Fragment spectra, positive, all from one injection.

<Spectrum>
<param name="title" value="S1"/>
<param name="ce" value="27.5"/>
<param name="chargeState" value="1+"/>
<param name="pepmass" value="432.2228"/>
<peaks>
  <peak mz="69.0342" intensity="13" label="C4H5O+"/>
  <peak mz="69.0707" intensity="14" label="C5H9+"/>
  <peak mz="79.0550" intensity="26" label="C6H7+"/>
  <peak mz="81.0342" intensity="14" label="C5H5O+"/>
  <peak mz="81.0706" intensity="37" label="C6H9+"/>
  <peak mz="85.0291" intensity="32" label="C4H5O2+"/>
  <peak mz="91.0549" intensity="29" label="C7H7+"/>
  <peak mz="93.0705" intensity="100" label="C7H9+"/>
  <peak mz="105.0190" intensity="14" label="C3H5O4+"/>
  <peak mz="105.0705" intensity="16" label="C8H9+"/>
  <peak mz="107.0860" intensity="97" label="C8H11+"/>
  <peak mz="121.1014" intensity="49" label="C9H13+"/>
  <peak mz="127.0392" intensity="27" label="C6H7O3+"/>
  <peak mz="149.1327" intensity="71" label="C11H17+"/>
</peaks>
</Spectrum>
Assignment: Ion C20H34NO9+, likely [M+NH4]+ of C20H30O9; structure open.

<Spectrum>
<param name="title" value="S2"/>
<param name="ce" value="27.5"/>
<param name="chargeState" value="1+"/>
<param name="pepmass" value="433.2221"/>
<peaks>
  <peak mz="79.0549" intensity="57" label="C6H7+"/>
  <peak mz="81.0706" intensity="95" label="C6H9+"/>
  <peak mz="91.0548" intensity="61" label="C7H7+"/>
  <peak mz="93.0705" intensity="76" label="C7H9+"/>
  <peak mz="105.0703" intensity="100" label="C8H9+"/>
  <peak mz="107.0859" intensity="61" label="C8H11+"/>
  <peak mz="119.0859" intensity="100" label="C9H11+"/>
  <peak mz="121.1013" intensity="56" label="C9H13+"/>
  <peak mz="145.1013" intensity="86" label="C11H13+"/>
  <peak mz="147.1168" intensity="64" label="C11H15+"/>
  <peak mz="157.1014" intensity="58" label="C12H13+"/>
  <peak mz="159.1168" intensity="60" label="C12H15+"/>
  <peak mz="311.2007" intensity="70" label="C21H27O2+"/>
  <peak mz="329.2096" intensity="57"/>
</peaks>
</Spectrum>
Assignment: The ion is C24H33O7+.

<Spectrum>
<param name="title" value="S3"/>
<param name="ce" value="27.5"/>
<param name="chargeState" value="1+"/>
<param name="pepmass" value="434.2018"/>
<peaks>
  <peak mz="69.0344" intensity="28" label="C4H5O+"/>
  <peak mz="81.0706" intensity="45" label="C6H9+"/>
  <peak mz="85.0291" intensity="71" label="C4H5O2+"/>
  <peak mz="87.0083" intensity="36" label="C3H3O3+"/>
  <peak mz="93.0704" intensity="74" label="C7H9+"/>
  <peak mz="95.0497" intensity="32" label="C6H7O+"/>
  <peak mz="105.0187" intensity="42" label="C3H5O4+"/>
  <peak mz="107.0859" intensity="31" label="C8H11+"/>
  <peak mz="109.1016" intensity="84" label="C8H13+"/>
  <peak mz="123.1174" intensity="45" label="C9H15+"/>
  <peak mz="127.0393" intensity="56" label="C6H7O3+"/>
  <peak mz="133.1011" intensity="29" label="C10H13+"/>
  <peak mz="151.1118" intensity="100" label="C10H15O+"/>
  <peak mz="169.1226" intensity="57" label="C10H17O2+"/>
</peaks>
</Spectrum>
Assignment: Ion C19H32NO10+, likely [M+NH4]+ of C19H28O10; structure open.

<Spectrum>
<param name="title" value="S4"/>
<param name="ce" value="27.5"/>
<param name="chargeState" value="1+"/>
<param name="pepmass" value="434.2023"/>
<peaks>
  <peak mz="71.0498" intensity="5" label="C4H7O+"/>
  <peak mz="81.0706" intensity="17" label="C6H9+"/>
  <peak mz="85.0291" intensity="8" label="C4H5O2+"/>
  <peak mz="91.0547" intensity="6" label="C7H7+"/>
  <peak mz="93.0705" intensity="26" label="C7H9+"/>
  <peak mz="95.0496" intensity="10" label="C6H7O+"/>
  <peak mz="97.0288" intensity="7" label="C5H5O2+"/>
  <peak mz="105.0704" intensity="7" label="C8H9+"/>
  <peak mz="109.0653" intensity="5" label="C7H9O+"/>
  <peak mz="109.1015" intensity="6" label="C8H13+"/>
  <peak mz="123.1170" intensity="5" label="C9H15+"/>
  <peak mz="133.1014" intensity="9" label="C10H13+"/>
  <peak mz="151.1119" intensity="100" label="C10H15O+"/>
  <peak mz="163.0390" intensity="5" label="C9H7O3+"/>
</peaks>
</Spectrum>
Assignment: Ion C19H32NO10+, likely [M+NH4]+ of C19H28O10; structure open.

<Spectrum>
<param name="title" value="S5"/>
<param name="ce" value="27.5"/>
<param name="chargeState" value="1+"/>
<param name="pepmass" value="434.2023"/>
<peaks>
  <peak mz="69.0343" intensity="18" label="C4H5O+"/>
  <peak mz="85.0291" intensity="41" label="C4H5O2+"/>
  <peak mz="87.0083" intensity="20" label="C3H3O3+"/>
  <peak mz="93.0705" intensity="13" label="C7H9+"/>
  <peak mz="97.0289" intensity="18" label="C5H5O2+"/>
  <peak mz="105.0187" intensity="26" label="C3H5O4+"/>
  <peak mz="109.0289" intensity="19" label="C6H5O2+"/>
  <peak mz="109.1016" intensity="100" label="C8H13+"/>
  <peak mz="127.0392" intensity="39" label="C6H7O3+"/>
  <peak mz="145.0495" intensity="12" label="C6H9O4+"/>
  <peak mz="151.1119" intensity="68" label="C10H15O+"/>
  <peak mz="169.1225" intensity="30" label="C10H17O2+"/>
  <peak mz="231.0500" intensity="12" label="C9H11O7+"/>
  <peak mz="272.0640" intensity="12"/>
</peaks>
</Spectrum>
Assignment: Ion C19H32NO10+, likely [M+NH4]+ of C19H28O10; structure open. Likely class: Prenol lipids.

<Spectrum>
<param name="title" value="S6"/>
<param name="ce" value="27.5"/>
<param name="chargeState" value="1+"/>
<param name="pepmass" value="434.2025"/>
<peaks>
  <peak mz="69.0344" intensity="6" label="C4H5O+"/>
  <peak mz="81.0343" intensity="7" label="C5H5O+"/>
  <peak mz="85.0291" intensity="17" label="C4H5O2+"/>
  <peak mz="87.0085" intensity="8" label="C3H3O3+"/>
  <peak mz="91.0549" intensity="13" label="C7H7+"/>
  <peak mz="93.0706" intensity="9" label="C7H9+"/>
  <peak mz="97.0290" intensity="8" label="C5H5O2+"/>
  <peak mz="105.0188" intensity="10" label="C3H5O4+"/>
  <peak mz="105.0704" intensity="51" label="C8H9+"/>
  <peak mz="107.0861" intensity="7" label="C8H11+"/>
  <peak mz="109.0288" intensity="7" label="C6H5O2+"/>
  <peak mz="127.0392" intensity="15" label="C6H7O3+"/>
  <peak mz="133.1014" intensity="100" label="C10H13+"/>
  <peak mz="145.0497" intensity="7" label="C6H9O4+"/>
</peaks>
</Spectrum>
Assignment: Ion C19H32NO10+, likely [M+NH4]+ of C19H28O10; structure open.

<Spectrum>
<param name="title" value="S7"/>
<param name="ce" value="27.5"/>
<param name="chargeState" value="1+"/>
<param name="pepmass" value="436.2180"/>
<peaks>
  <peak mz="55.0551" intensity="48" label="C4H7+"/>
  <peak mz="85.0291" intensity="66" label="C4H5O2+"/>
  <peak mz="93.0704" intensity="43" label="C7H9+"/>
  <peak mz="100.1126" intensity="100"/>
  <peak mz="105.0188" intensity="49" label="C3H5O4+"/>
  <peak mz="107.0860" intensity="43" label="C8H11+"/>
  <peak mz="127.0391" intensity="50" label="C6H7O3+"/>
  <peak mz="135.1170" intensity="83" label="C10H15+"/>
  <peak mz="153.1277" intensity="42" label="C10H17O+"/>
  <peak mz="182.1542" intensity="49" label="C11H20NO+"/>
  <peak mz="183.1575" intensity="45"/>
  <peak mz="209.1650" intensity="47"/>
  <peak mz="210.1492" intensity="42" label="C12H20NO2+"/>
  <peak mz="211.1524" intensity="42"/>
</peaks>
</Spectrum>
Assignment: The ion is C19H34NO10+.

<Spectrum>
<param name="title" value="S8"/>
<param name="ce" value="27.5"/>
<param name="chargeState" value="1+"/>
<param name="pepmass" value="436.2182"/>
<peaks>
  <peak mz="71.0500" intensity="15" label="C4H7O+"/>
  <peak mz="73.0655" intensity="4" label="C4H9O+"/>
  <peak mz="81.0706" intensity="18" label="C6H9+"/>
  <peak mz="85.0290" intensity="6" label="C4H5O2+"/>
  <peak mz="93.0706" intensity="12" label="C7H9+"/>
  <peak mz="95.0860" intensity="4" label="C7H11+"/>
  <peak mz="105.0187" intensity="4" label="C3H5O4+"/>
  <peak mz="107.0860" intensity="12" label="C8H11+"/>
  <peak mz="135.1169" intensity="18" label="C10H15+"/>
  <peak mz="153.1275" intensity="100" label="C10H17O+"/>
</peaks>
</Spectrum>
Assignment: Ion C19H34NO10+, likely [M+NH4]+ of C19H30O10; structure open.

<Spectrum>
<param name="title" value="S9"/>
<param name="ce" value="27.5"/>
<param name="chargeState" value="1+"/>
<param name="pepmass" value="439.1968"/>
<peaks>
  <peak mz="55.0552" intensity="14" label="C4H7+"/>
  <peak mz="69.0344" intensity="20" label="C4H5O+"/>
  <peak mz="81.0343" intensity="12" label="C5H5O+"/>
  <peak mz="83.0499" intensity="16" label="C5H7O+"/>
  <peak mz="105.0703" intensity="16" label="C8H9+"/>
  <peak mz="107.0860" intensity="32" label="C8H11+"/>
  <peak mz="109.1014" intensity="12" label="C8H13+"/>
  <peak mz="121.1016" intensity="17" label="C9H13+"/>
  <peak mz="127.0392" intensity="12" label="C6H7O3+"/>
  <peak mz="133.1014" intensity="100" label="C10H13+"/>
  <peak mz="137.0963" intensity="53" label="C9H13O+"/>
  <peak mz="149.0963" intensity="13" label="C10H13O+"/>
  <peak mz="149.1326" intensity="13" label="C11H17+"/>
  <peak mz="191.1432" intensity="65" label="C13H19O+"/>
</peaks>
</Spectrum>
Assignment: The ion is C22H31O9+.

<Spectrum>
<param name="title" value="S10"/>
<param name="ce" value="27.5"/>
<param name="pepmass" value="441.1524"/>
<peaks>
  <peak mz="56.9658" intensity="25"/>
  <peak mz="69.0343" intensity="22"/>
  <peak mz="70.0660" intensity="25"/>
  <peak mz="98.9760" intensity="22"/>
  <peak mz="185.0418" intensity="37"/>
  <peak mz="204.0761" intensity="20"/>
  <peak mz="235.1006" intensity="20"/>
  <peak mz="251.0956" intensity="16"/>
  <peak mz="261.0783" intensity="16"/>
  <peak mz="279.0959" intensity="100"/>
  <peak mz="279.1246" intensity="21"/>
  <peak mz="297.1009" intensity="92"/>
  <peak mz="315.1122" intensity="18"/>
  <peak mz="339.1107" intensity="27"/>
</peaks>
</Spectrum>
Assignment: Unassigned.

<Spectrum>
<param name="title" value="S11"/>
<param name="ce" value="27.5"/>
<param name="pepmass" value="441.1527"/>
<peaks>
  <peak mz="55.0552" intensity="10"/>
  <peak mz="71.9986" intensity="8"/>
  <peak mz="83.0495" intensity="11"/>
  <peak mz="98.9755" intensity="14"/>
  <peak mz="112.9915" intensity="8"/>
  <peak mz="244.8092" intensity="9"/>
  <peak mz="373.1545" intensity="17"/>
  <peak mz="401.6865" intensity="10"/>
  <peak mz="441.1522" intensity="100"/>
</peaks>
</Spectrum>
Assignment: No annotation.

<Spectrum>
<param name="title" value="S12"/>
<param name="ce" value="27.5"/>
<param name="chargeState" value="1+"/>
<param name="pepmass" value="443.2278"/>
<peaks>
  <peak mz="55.0551" intensity="29" label="C4H7+"/>
  <peak mz="69.0343" intensity="23" label="C4H5O+"/>
  <peak mz="83.0498" intensity="40" label="C5H7O+"/>
  <peak mz="85.0291" intensity="63" label="C4H5O2+"/>
  <peak mz="95.0496" intensity="19" label="C6H7O+"/>
  <peak mz="101.0602" intensity="24" label="C5H9O2+"/>
  <peak mz="119.0856" intensity="20" label="C9H11+"/>
  <peak mz="147.0804" intensity="23" label="C10H11O+"/>
  <peak mz="163.1118" intensity="100" label="C11H15O+"/>
  <peak mz="181.1225" intensity="32" label="C11H17O2+"/>
  <peak mz="207.1019" intensity="19" label="C12H15O3+"/>
  <peak mz="263.1642" intensity="46" label="C16H23O3+"/>
  <peak mz="281.1746" intensity="24"/>
  <peak mz="443.2275" intensity="21" label="C22H35O9+ precursor"/>
</peaks>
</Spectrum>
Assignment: The ion is C22H35O9+.

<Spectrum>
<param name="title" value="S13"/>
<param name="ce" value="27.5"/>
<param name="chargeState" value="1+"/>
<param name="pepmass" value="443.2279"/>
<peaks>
  <peak mz="69.0344" intensity="39" label="C4H5O+"/>
  <peak mz="83.0499" intensity="25" label="C5H7O+"/>
  <peak mz="85.0291" intensity="100" label="C4H5O2+"/>
  <peak mz="93.0705" intensity="20" label="C7H9+"/>
  <peak mz="97.0290" intensity="35" label="C5H5O2+"/>
  <peak mz="119.0859" intensity="30" label="C9H11+"/>
  <peak mz="121.1014" intensity="27" label="C9H13+"/>
  <peak mz="127.0391" intensity="21" label="C6H7O3+"/>
  <peak mz="137.0961" intensity="23" label="C9H13O+"/>
  <peak mz="159.0806" intensity="74" label="C11H11O+"/>
  <peak mz="163.1119" intensity="52" label="C11H15O+"/>
  <peak mz="245.1536" intensity="50" label="C16H21O2+"/>
  <peak mz="263.1643" intensity="70" label="C16H23O3+"/>
  <peak mz="443.2308" intensity="21" label="C22H35O9+ precursor"/>
</peaks>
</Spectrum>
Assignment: The ion is C22H35O9+.

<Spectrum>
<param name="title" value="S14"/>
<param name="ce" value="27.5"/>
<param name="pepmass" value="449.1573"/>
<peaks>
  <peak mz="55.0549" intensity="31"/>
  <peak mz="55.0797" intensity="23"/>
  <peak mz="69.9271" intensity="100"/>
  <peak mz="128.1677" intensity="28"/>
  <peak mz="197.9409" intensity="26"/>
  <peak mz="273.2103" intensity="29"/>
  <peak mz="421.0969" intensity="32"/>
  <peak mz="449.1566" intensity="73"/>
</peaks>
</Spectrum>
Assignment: No confident match or formula.

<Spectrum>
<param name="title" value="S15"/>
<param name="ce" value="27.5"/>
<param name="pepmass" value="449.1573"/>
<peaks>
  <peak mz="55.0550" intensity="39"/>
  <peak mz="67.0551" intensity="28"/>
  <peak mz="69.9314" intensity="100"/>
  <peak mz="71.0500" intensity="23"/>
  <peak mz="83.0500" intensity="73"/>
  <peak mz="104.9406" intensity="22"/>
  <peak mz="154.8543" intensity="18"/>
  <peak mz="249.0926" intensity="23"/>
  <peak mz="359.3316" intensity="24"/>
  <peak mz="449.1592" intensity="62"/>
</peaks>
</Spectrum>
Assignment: Unknown.

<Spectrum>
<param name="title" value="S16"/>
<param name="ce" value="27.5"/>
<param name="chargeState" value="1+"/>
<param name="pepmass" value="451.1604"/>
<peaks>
  <peak mz="69.0707" intensity="7" label="C5H9+"/>
  <peak mz="79.0550" intensity="7" label="C6H7+"/>
  <peak mz="97.0654" intensity="72" label="C6H9O+"/>
  <peak mz="104.1074" intensity="4"/>
  <peak mz="135.0442" intensity="5" label="C8H7O2+"/>
  <peak mz="161.0236" intensity="14" label="C9H5O3+"/>
  <peak mz="163.0391" intensity="30" label="C9H7O3+"/>
  <peak mz="173.0236" intensity="31"/>
  <peak mz="215.0703" intensity="32" label="C13H11O3+"/>
  <peak mz="259.0967" intensity="100" label="C15H15O4+"/>
</peaks>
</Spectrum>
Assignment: Ion formula probably C22H27O10+.

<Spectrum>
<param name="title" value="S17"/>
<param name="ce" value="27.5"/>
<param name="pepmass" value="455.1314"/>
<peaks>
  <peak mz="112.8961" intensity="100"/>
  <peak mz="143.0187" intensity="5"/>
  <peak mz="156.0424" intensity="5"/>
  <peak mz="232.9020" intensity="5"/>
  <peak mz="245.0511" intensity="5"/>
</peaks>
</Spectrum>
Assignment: No annotation.

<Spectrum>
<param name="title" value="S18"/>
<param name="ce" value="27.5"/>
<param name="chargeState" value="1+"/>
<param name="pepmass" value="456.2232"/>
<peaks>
  <peak mz="85.0292" intensity="11" label="C4H5O2+"/>
  <peak mz="91.0548" intensity="19" label="C7H7+"/>
  <peak mz="95.0860" intensity="6" label="C7H11+"/>
  <peak mz="105.0704" intensity="7" label="C8H9+"/>
  <peak mz="107.0860" intensity="4" label="C8H11+"/>
  <peak mz="119.0495" intensity="24" label="C8H7O+"/>
  <peak mz="119.0857" intensity="4" label="C9H11+"/>
  <peak mz="133.0649" intensity="7" label="C9H9O+"/>
  <peak mz="147.0442" intensity="100" label="C9H7O2+"/>
  <peak mz="179.0705" intensity="78" label="C10H11O3+"/>
  <peak mz="191.1794" intensity="5" label="C14H23+"/>
  <peak mz="201.1641" intensity="4" label="C15H21+"/>
</peaks>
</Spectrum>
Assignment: Ion C22H34NO9+, likely [M+NH4]+ of C22H30O9; structure open.

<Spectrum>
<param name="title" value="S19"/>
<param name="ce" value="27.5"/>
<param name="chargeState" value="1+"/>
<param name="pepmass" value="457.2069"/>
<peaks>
  <peak mz="69.0343" intensity="8" label="C4H5O+"/>
  <peak mz="81.0705" intensity="4" label="C6H9+"/>
  <peak mz="91.0548" intensity="7" label="C7H7+"/>
  <peak mz="107.0859" intensity="17" label="C8H11+"/>
  <peak mz="109.1015" intensity="6" label="C8H13+"/>
  <peak mz="119.0854" intensity="5" label="C9H11+"/>
  <peak mz="121.1020" intensity="9" label="C9H13+"/>
  <peak mz="122.0729" intensity="5"/>
  <peak mz="133.1014" intensity="100" label="C10H13+"/>
  <peak mz="135.0806" intensity="6" label="C9H11O+"/>
  <peak mz="137.0963" intensity="63" label="C9H13O+"/>
  <peak mz="149.1326" intensity="11" label="C11H17+"/>
  <peak mz="173.1326" intensity="6" label="C13H17+"/>
  <peak mz="191.1432" intensity="58" label="C13H19O+"/>
</peaks>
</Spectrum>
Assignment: The ion is C22H33O10+.

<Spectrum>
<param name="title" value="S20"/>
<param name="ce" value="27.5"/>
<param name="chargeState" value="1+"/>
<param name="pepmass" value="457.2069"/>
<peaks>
  <peak mz="69.0343" intensity="22" label="C4H5O+"/>
  <peak mz="81.0342" intensity="23" label="C5H5O+"/>
  <peak mz="85.0292" intensity="41" label="C4H5O2+"/>
  <peak mz="87.0084" intensity="17" label="C3H3O3+"/>
  <peak mz="109.0289" intensity="14" label="C6H5O2+"/>
  <peak mz="109.0653" intensity="81" label="C7H9O+"/>
  <peak mz="127.0392" intensity="31" label="C6H7O3+"/>
  <peak mz="133.1015" intensity="20" label="C10H13+"/>
  <peak mz="135.0807" intensity="34" label="C9H11O+"/>
  <peak mz="137.0961" intensity="16" label="C9H13O+"/>
  <peak mz="151.1119" intensity="18" label="C10H15O+"/>
  <peak mz="165.1275" intensity="31" label="C11H17O+"/>
  <peak mz="191.1433" intensity="60" label="C13H19O+"/>
  <peak mz="209.1538" intensity="100" label="C13H21O2+"/>
</peaks>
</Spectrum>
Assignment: The ion is C22H33O10+.

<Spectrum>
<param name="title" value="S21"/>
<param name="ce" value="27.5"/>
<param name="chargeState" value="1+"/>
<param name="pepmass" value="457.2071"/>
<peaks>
  <peak mz="69.0343" intensity="19" label="C4H5O+"/>
  <peak mz="85.0291" intensity="21" label="C4H5O2+"/>
  <peak mz="95.0860" intensity="19" label="C7H11+"/>
  <peak mz="105.0703" intensity="21" label="C8H9+"/>
  <peak mz="107.0861" intensity="27" label="C8H11+"/>
  <peak mz="109.0652" intensity="82" label="C7H9O+"/>
  <peak mz="109.1015" intensity="29" label="C8H13+"/>
  <peak mz="121.1016" intensity="27" label="C9H13+"/>
  <peak mz="133.1014" intensity="28" label="C10H13+"/>
  <peak mz="135.0806" intensity="35" label="C9H11O+"/>
  <peak mz="151.1121" intensity="49" label="C10H15O+"/>
  <peak mz="173.1327" intensity="22" label="C13H17+"/>
  <peak mz="191.1432" intensity="100" label="C13H19O+"/>
  <peak mz="209.1537" intensity="66" label="C13H21O2+"/>
</peaks>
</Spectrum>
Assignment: Ion C22H33O10+, likely [M+H]+ of C22H32O10; structure open.
Chance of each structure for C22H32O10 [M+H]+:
  0.08 CC1=CC(=O)CC(C)(C)C1C=CC(C)OC1OC(COC(=O)CC(=O)O)C(O)C(O)C1O (in silico)
  0.04 CC(=O)C=CC1=C(C)CC(OC2OC(COC(=O)CC(=O)O)C(O)C(O)C2O)CC1(C)C (in silico)
  0.88 other

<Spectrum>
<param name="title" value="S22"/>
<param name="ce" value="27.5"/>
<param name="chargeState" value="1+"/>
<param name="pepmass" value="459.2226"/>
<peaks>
  <peak mz="55.0551" intensity="27" label="C4H7+"/>
  <peak mz="67.0551" intensity="15" label="C5H7+"/>
  <peak mz="69.0707" intensity="16" label="C5H9+"/>
  <peak mz="81.0706" intensity="20" label="C6H9+"/>
  <peak mz="83.0499" intensity="100" label="C5H7O+"/>
  <peak mz="85.0291" intensity="17" label="C4H5O2+"/>
  <peak mz="95.0861" intensity="16" label="C7H11+"/>
  <peak mz="107.0860" intensity="14" label="C8H11+"/>
  <peak mz="109.1017" intensity="31" label="C8H13+"/>
  <peak mz="127.0393" intensity="13" label="C6H7O3+"/>
  <peak mz="135.1170" intensity="19" label="C10H15+"/>
  <peak mz="137.0963" intensity="51" label="C9H13O+"/>
  <peak mz="175.1482" intensity="14" label="C13H19+"/>
  <peak mz="193.1590" intensity="71" label="C13H21O+"/>
</peaks>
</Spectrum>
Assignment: The ion is C22H35O10+.

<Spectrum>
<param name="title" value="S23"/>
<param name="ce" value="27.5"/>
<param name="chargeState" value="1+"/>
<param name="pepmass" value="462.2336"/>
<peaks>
  <peak mz="53.0396" intensity="9" label="C4H5+"/>
  <peak mz="69.0707" intensity="9" label="C5H9+"/>
  <peak mz="71.0500" intensity="17" label="C4H7O+"/>
  <peak mz="81.0705" intensity="9" label="C6H9+"/>
  <peak mz="86.0607" intensity="54" label="C4H8NO+"/>
  <peak mz="109.0652" intensity="11" label="C7H9O+"/>
  <peak mz="115.0393" intensity="12" label="C5H7O3+"/>
  <peak mz="116.1075" intensity="17" label="C6H14NO+"/>
  <peak mz="133.0499" intensity="11" label="C5H9O4+"/>
  <peak mz="137.0598" intensity="8" label="C8H9O2+"/>
  <peak mz="170.1180" intensity="12" label="C9H16NO2+"/>
  <peak mz="198.1126" intensity="100" label="C10H16NO3+"/>
  <peak mz="216.1234" intensity="9" label="C10H18NO4+"/>
  <peak mz="348.1653" intensity="77" label="C15H26NO8+"/>
</peaks>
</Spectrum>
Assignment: The ion is C21H36NO10+.

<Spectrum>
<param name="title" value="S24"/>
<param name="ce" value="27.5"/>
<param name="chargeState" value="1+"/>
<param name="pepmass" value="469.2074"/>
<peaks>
  <peak mz="85.0291" intensity="58" label="C4H5O2+"/>
  <peak mz="97.0654" intensity="60" label="C6H9O+"/>
  <peak mz="105.0704" intensity="70" label="C8H9+"/>
  <peak mz="131.0857" intensity="77" label="C10H11+"/>
  <peak mz="145.1013" intensity="38" label="C11H13+"/>
  <peak mz="159.1170" intensity="42" label="C12H15+"/>
  <peak mz="173.1327" intensity="75" label="C13H17+"/>
  <peak mz="191.1431" intensity="38" label="C13H19O+"/>
  <peak mz="201.1276" intensity="100" label="C14H17O+"/>
  <peak mz="215.0710" intensity="47" label="C13H11O3+"/>
  <peak mz="219.1380" intensity="53" label="C14H19O2+"/>
  <peak mz="277.1074" intensity="80" label="C15H17O5+"/>
  <peak mz="293.1748" intensity="49" label="C17H25O4+"/>
  <peak mz="469.2076" intensity="73" label="C23H33O10+ precursor"/>
</peaks>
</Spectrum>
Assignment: The ion is C23H33O10+.

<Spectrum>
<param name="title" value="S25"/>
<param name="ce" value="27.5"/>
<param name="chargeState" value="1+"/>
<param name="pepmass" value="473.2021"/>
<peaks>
  <peak mz="79.0549" intensity="22" label="C6H7+"/>
  <peak mz="91.0548" intensity="23" label="C7H7+"/>
  <peak mz="93.0705" intensity="69" label="C7H9+"/>
  <peak mz="105.0703" intensity="55" label="C8H9+"/>
  <peak mz="107.0860" intensity="81" label="C8H11+"/>
  <peak mz="119.0858" intensity="20" label="C9H11+"/>
  <peak mz="121.0650" intensity="25" label="C8H9O+"/>
  <peak mz="121.1015" intensity="34" label="C9H13+"/>
  <peak mz="135.0806" intensity="19" label="C9H11O+"/>
  <peak mz="135.1168" intensity="27" label="C10H15+"/>
  <peak mz="145.1013" intensity="50" label="C11H13+"/>
  <peak mz="163.1118" intensity="98" label="C11H15O+"/>
  <peak mz="191.1067" intensity="100" label="C12H15O2+"/>
  <peak mz="323.1489" intensity="31" label="C17H23O6+"/>
</peaks>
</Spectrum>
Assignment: Ion C22H33O11+, likely [M+H]+ of C22H32O11; structure open.

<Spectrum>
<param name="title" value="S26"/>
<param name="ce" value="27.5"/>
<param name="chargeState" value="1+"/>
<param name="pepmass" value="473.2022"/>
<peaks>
  <peak mz="79.0550" intensity="23" label="C6H7+"/>
  <peak mz="91.0549" intensity="23" label="C7H7+"/>
  <peak mz="93.0705" intensity="62" label="C7H9+"/>
  <peak mz="105.0704" intensity="55" label="C8H9+"/>
  <peak mz="107.0860" intensity="75" label="C8H11+"/>
  <peak mz="119.0860" intensity="19" label="C9H11+"/>
  <peak mz="121.0651" intensity="27" label="C8H9O+"/>
  <peak mz="121.1015" intensity="36" label="C9H13+"/>
  <peak mz="135.1169" intensity="26" label="C10H15+"/>
  <peak mz="145.1014" intensity="50" label="C11H13+"/>
  <peak mz="149.0964" intensity="18" label="C10H13O+"/>
  <peak mz="163.1119" intensity="100" label="C11H15O+"/>
  <peak mz="191.1069" intensity="95" label="C12H15O2+"/>
  <peak mz="323.1498" intensity="27" label="C17H23O6+"/>
</peaks>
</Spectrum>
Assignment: Ion C22H33O11+, likely [M+H]+ of C22H32O11; structure open.

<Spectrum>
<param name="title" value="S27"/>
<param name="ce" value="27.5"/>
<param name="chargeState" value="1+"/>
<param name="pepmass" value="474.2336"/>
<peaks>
  <peak mz="85.0655" intensity="11" label="C5H9O+"/>
  <peak mz="91.0547" intensity="29" label="C7H7+"/>
  <peak mz="93.0703" intensity="12" label="C7H9+"/>
  <peak mz="95.0862" intensity="14" label="C7H11+"/>
  <peak mz="97.0655" intensity="23" label="C6H9O+"/>
  <peak mz="105.0702" intensity="19" label="C8H9+"/>
  <peak mz="107.0861" intensity="24" label="C8H11+"/>
  <peak mz="121.1016" intensity="35" label="C9H13+"/>
  <peak mz="133.1014" intensity="100" label="C10H13+"/>
  <peak mz="135.0806" intensity="16" label="C9H11O+"/>
  <peak mz="147.1171" intensity="21" label="C11H15+"/>
  <peak mz="149.1326" intensity="19" label="C11H17+"/>
  <peak mz="173.1326" intensity="26" label="C13H17+"/>
  <peak mz="191.1432" intensity="90" label="C13H19O+"/>
</peaks>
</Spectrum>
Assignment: Ion C22H36NO10+, likely [M+NH4]+ of C22H32O10; structure open.

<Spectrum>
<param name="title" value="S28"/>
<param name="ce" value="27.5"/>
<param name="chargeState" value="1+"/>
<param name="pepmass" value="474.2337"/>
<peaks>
  <peak mz="85.0292" intensity="14" label="C4H5O2+"/>
  <peak mz="91.0548" intensity="8" label="C7H7+"/>
  <peak mz="105.0702" intensity="14" label="C8H9+"/>
  <peak mz="107.0860" intensity="12" label="C8H11+"/>
  <peak mz="109.0652" intensity="75" label="C7H9O+"/>
  <peak mz="109.1016" intensity="16" label="C8H13+"/>
  <peak mz="123.0806" intensity="9" label="C8H11O+"/>
  <peak mz="127.0393" intensity="8" label="C6H7O3+"/>
  <peak mz="131.0858" intensity="22" label="C10H11+"/>
  <peak mz="133.1014" intensity="54" label="C10H13+"/>
  <peak mz="135.0805" intensity="32" label="C9H11O+"/>
  <peak mz="173.1327" intensity="35" label="C13H17+"/>
  <peak mz="191.1432" intensity="100" label="C13H19O+"/>
  <peak mz="209.1537" intensity="44" label="C13H21O2+"/>
</peaks>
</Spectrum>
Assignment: Ion C22H36NO10+, likely [M+NH4]+ of C22H32O10; structure open.

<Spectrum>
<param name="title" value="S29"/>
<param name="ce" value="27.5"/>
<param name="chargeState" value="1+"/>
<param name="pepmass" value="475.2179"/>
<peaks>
  <peak mz="69.0343" intensity="13" label="C4H5O+"/>
  <peak mz="85.0292" intensity="24" label="C4H5O2+"/>
  <peak mz="97.0290" intensity="13" label="C5H5O2+"/>
  <peak mz="97.0654" intensity="100" label="C6H9O+"/>
  <peak mz="107.0859" intensity="27" label="C8H11+"/>
  <peak mz="109.0289" intensity="12" label="C6H5O2+"/>
  <peak mz="109.0652" intensity="17" label="C7H9O+"/>
  <peak mz="121.1016" intensity="15" label="C9H13+"/>
  <peak mz="127.0393" intensity="16" label="C6H7O3+"/>
  <peak mz="133.1013" intensity="12" label="C10H13+"/>
  <peak mz="149.1329" intensity="13" label="C11H17+"/>
  <peak mz="191.1430" intensity="27" label="C13H19O+"/>
  <peak mz="209.1538" intensity="23" label="C13H21O2+"/>
  <peak mz="227.1644" intensity="19" label="C13H23O3+"/>
</peaks>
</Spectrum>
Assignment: The ion is C22H35O11+.

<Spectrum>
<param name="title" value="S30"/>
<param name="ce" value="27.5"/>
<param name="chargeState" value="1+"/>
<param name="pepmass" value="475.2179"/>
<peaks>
  <peak mz="69.0344" intensity="16" label="C4H5O+"/>
  <peak mz="71.0499" intensity="29" label="C4H7O+"/>
  <peak mz="81.0343" intensity="20" label="C5H5O+"/>
  <peak mz="85.0291" intensity="38" label="C4H5O2+"/>
  <peak mz="99.0447" intensity="100" label="C5H7O2+"/>
  <peak mz="107.0861" intensity="26" label="C8H11+"/>
  <peak mz="123.0809" intensity="18" label="C8H11O+"/>
  <peak mz="127.0394" intensity="23" label="C6H7O3+"/>
  <peak mz="149.0964" intensity="69" label="C10H13O+"/>
  <peak mz="169.1225" intensity="24" label="C10H17O2+"/>
  <peak mz="183.1383" intensity="29" label="C11H19O2+"/>
  <peak mz="209.1541" intensity="27" label="C13H21O2+"/>
  <peak mz="227.1643" intensity="87" label="C13H23O3+"/>
  <peak mz="475.2178" intensity="20" label="C22H35O11+ precursor"/>
</peaks>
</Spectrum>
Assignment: The ion is C22H35O11+.

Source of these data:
Source given for the study: Helianthus annuus
Mass spectrometer: Q Exactive
Dataset: Reference metabolome of Helianthus annuus, several tissues, redundant spectra removed
